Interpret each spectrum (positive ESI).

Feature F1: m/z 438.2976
strong (>30%): 266.2842 [C18H36N+] 438.2967 [C21H45NO6P+ (precursor)]
medium (5-30%): 84.0809 [C5H10N+] 98.9840 [H4O4P+] 155.0102 [C3H8O5P+] 284.2946 [C18H38NO+]
weak (<5%): 395.2552
Identity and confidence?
LPE O-16:1, C21H44NO6P, [M+H]+ (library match). The chain is known only by its carbons and double bonds. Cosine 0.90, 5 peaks. Eluted at 792 s.

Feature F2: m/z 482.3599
strong (>30%): 104.1070 [C5H14NO+] 184.0735 482.3605 [C24H53NO6P+ (precursor)]
medium (5-30%): 86.0964 [C5H12N+] 105.1103 124.9998 [C2H6O4P+] 166.0628 [C5H13NO3P+]
weak (<5%): 71.0728 98.9842 [H4O4P+] 185.0769
What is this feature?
LPC O-16:0, C24H52NO6P, [M+H]+ (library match). Compound class: ether lysophosphatidylcholine. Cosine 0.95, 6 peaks. Eluted at 793 s.

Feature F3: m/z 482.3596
strong (>30%): 104.1073 [C5H14NO+] 184.0739 482.3612 [C24H53NO6P+ (precursor)]
medium (5-30%): 86.0966 [C5H12N+] 105.1104 125.0001 [C2H6O4P+] 166.0632 [C5H13NO3P+]
weak (<5%): 71.0729 98.9844 [H4O4P+] 185.0771
What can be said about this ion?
LPC O-16:0, C24H52NO6P, [M+H]+ (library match). The spectrum gives chain length, not branching or attachment site. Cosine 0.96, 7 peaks. Eluted at 796 s.

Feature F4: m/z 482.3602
strong (>30%): 104.1070 [C5H14NO+] 184.0734 482.3601 [C24H53NO6P+ (precursor)]
medium (5-30%): 86.0964 [C5H12N+] 124.9998 [C2H6O4P+] 166.0631 [C5H13NO3P+]
weak (<5%): 71.0729
Annotation?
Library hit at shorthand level: LPC O-16:0 | C24H52NO6P | [M+H]+. Compound class: ether lysophosphatidylcholine. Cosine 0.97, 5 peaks. Eluted at 808 s.

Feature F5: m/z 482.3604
strong (>30%): 104.1070 [C5H14NO+] 184.0735 482.3600 [C24H53NO6P+ (precursor)]
medium (5-30%): 86.0964 [C5H12N+] 124.9998 [C2H6O4P+] 166.0629 [C5H13NO3P+]
weak (<5%): 71.0725
Which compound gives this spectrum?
[M+H]+ of LPC O-16:0, C24H52NO6P; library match, given at the level the spectrum supports. Branching and the place of the chain on the backbone are not determined. Class: ether lysophosphatidylcholine. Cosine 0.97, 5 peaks. Eluted at 810 s.

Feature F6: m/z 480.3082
strong (>30%): 104.1070 [C5H14NO+] 184.0737 339.2896 [C21H39O3+]
medium (5-30%): 83.0859 [C6H11+] 86.0964 [C5H12N+] 97.1015 [C7H13+] 125.0002 [C2H6O4P+] 308.2951 [C20H38NO+] 480.3084 [C23H47NO7P+ (precursor)]
weak (<5%): 121.1004
Which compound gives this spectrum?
Composition C23H47NO7P+; not identified further. Class: Glycerophospholipids. (p = 1.00). Eluted at 819 s.

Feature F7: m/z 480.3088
strong (>30%): 104.1071 [C5H14NO+] 184.0737 308.2947 [C20H38NO+] 339.2891 [C21H39O3+]
medium (5-30%): 83.0856 [C6H11+] 86.0967 [C5H12N+] 97.1013 [C7H13+] 124.9999 [C2H6O4P+] 341.3046 [C21H41O3+] 480.3076 [C23H47NO7P+ (precursor)]
weak (<5%): 69.0693 73.0277 [C3H5O2+]
Which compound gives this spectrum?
Composition C23H47NO7P+; not identified further. Class: Glycerophospholipids. (p = 1.00). Eluted at 821 s.

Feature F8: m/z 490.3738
strong (>30%): 104.1071 [C5H14NO+] 490.3736 [C26H52NO7+ (precursor)]
medium (5-30%): 132.1020 [C6H14NO2+]
weak (<5%): 178.1081
Best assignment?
Composition C26H52NO7+; not identified further. (p = 1.00). Eluted at 826 s.
Structure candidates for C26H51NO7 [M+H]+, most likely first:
0.26 LDGCC 16:0, CCCCCCCCCCCCCCCC(=O)OCC(O)COC(OCC[N+](C)(C)C)C(=O)[O-]
0.74 something else

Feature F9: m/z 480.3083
strong (>30%): 339.2899 [C21H39O3+]
medium (5-30%): 104.1073 [C5H14NO+] 184.0736 308.2952 [C20H38NO+] 341.3051 [C21H41O3+] 462.2979 [C23H45NO6P+] 480.3087 [C23H47NO7P+ (precursor)]
weak (<5%): 69.0695 73.0281 83.0852 [C6H11+] 95.0856 [C7H11+] 121.1013 125.0001 [C2H6O4P+]
What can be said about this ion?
Composition C23H47NO7P+; not identified further. Class: Glycerophospholipids. (p = 1.00). Eluted at 826 s.

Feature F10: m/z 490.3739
strong (>30%): 104.1069 [C5H14NO+] 490.3735 [C26H52NO7+ (precursor)]
medium (5-30%): 132.1018 [C6H14NO2+]
weak (<5%): 178.1082
Annotation?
Composition C26H52NO7+; not identified further. (p = 1.00). Eluted at 828 s.
Structure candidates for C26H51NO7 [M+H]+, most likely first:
0.26 LDGCC 16:0, CCCCCCCCCCCCCCCC(=O)OCC(O)COC(OCC[N+](C)(C)C)C(=O)[O-]
0.74 something else

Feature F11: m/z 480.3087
strong (>30%): 308.2951 [C20H38NO+] 339.2892 [C21H39O3+] 341.3047 [C21H41O3+]
medium (5-30%): 83.0857 [C6H11+] 97.1010 [C7H13+] 104.1070 [C5H14NO+] 184.0732 462.2973 [C23H45NO6P+] 480.3074 [C23H47NO7P+ (precursor)]
weak (<5%): 73.0284 121.1012 129.0548 [C6H9O3+] 142.0262
Identity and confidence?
Composition C23H47NO7P+; not identified further. Class: Glycerophospholipids. (p = 1.00). Eluted at 828 s.

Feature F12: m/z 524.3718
strong (>30%): 184.0735
medium (5-30%): 86.0965 [C5H12N+] 104.1070 [C5H14NO+] 124.9997 [C2H6O4P+] 185.0769 236.1496 341.3055 [C21H41O3+] 524.3723 [C26H55NO7P+ (precursor)]
weak (<5%): 88.0392 95.0855 98.9844 106.0498 155.0107 166.0628 252.0647 264.2699 421.2711
Which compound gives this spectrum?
Lipid: LPC 18:0 (C26H54NO7P, [M+H]+). Eluted at 832 s.

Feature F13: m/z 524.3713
strong (>30%): 184.0730 524.3693 [C26H55NO7P+ (precursor)]
medium (5-30%): 86.0963 [C5H12N+] 104.1069 [C5H14NO+] 124.9996 [C2H6O4P+] 185.0766 236.1497 341.3043 [C21H41O3+]
weak (<5%): 88.0392 106.0497 155.0099 166.0628 252.0631 421.2693
What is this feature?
Level 3: LPC 18:0 | C26H54NO7P | [M+H]+. The spectrum gives chain length, not branching or attachment site. Eluted at 834 s.

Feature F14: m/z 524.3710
strong (>30%): 104.1069 [C5H14NO+] 184.0733 524.3699 [C26H55NO7P+ (precursor)]
medium (5-30%): 86.0962 [C5H12N+] 124.9996 [C2H6O4P+] 185.0764 236.1491 341.3048 [C21H41O3+]
weak (<5%): 71.0728 88.0393 166.0628 252.0624 506.3600
What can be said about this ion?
[M+H]+ of LPC 18:0, C26H54NO7P (rule-based lipid annotation). The spectrum gives chain length, not branching or attachment site. Eluted at 835 s.

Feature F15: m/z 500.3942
strong (>30%): 236.1492 [C10H22NO5+] 500.3933 [C28H54NO6+ (precursor)]
medium (5-30%): 361.2733
weak (<5%): 93.0705
Which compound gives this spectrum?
Composition C28H54NO6+; not identified further. Class: Glycerolipids. (p = 0.91). Eluted at 848 s.

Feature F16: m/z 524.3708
strong (>30%): 104.1068 [C5H14NO+] 184.0730 524.3696 [C26H55NO7P+ (precursor)]
medium (5-30%): 86.0962 [C5H12N+] 124.9995 [C2H6O4P+] 166.0623 [C5H13NO3P+] 185.0762
weak (<5%): 71.0725 98.9839 105.1099 258.1097 341.3047 506.3594
Which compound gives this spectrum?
lysophosphatidylcholine; LPC 18:0; C26H54NO7P; [M+H]+. The spectrum gives chain length, not branching or attachment site. Eluted at 849 s.

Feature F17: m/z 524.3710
strong (>30%): 104.1069 [C5H14NO+] 184.0732 524.3698 [C26H55NO7P+ (precursor)]
medium (5-30%): 86.0962 [C5H12N+] 124.9996 [C2H6O4P+] 166.0626 [C5H13NO3P+] 185.0764
weak (<5%): 71.0727 98.9844 105.1103 258.1100 341.3049 506.3596
What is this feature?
LPC 18:0, C26H54NO7P, [M+H]+; lysophosphatidylcholine by its class-specific fragments. Eluted at 850 s.

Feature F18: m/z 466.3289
strong (>30%): 294.3165 [C20H40N+] 466.3295 [C23H49NO6P+ (precursor)]
medium (5-30%): 84.0808 [C5H10N+] 98.9846 [H4O4P+] 155.0107 [C3H8O5P+] 312.3268 [C20H42NO+] 448.3188 [C23H47NO5P+]
weak (<5%): 69.0695 81.0698 423.2891
Best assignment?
C23H49NO6P+; most likely C23H48NO6P as [M+H]+. No structure assigned. (p = 0.95). Eluted at 857 s.

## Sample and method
Organism: Orbicella faveolata
MS platform: impact II
Preparation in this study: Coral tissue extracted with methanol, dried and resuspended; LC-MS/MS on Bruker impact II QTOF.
Time: Fall
Material: coral tissue extract
Setting: ECA
Health: healthy (SCTLD absent)
Data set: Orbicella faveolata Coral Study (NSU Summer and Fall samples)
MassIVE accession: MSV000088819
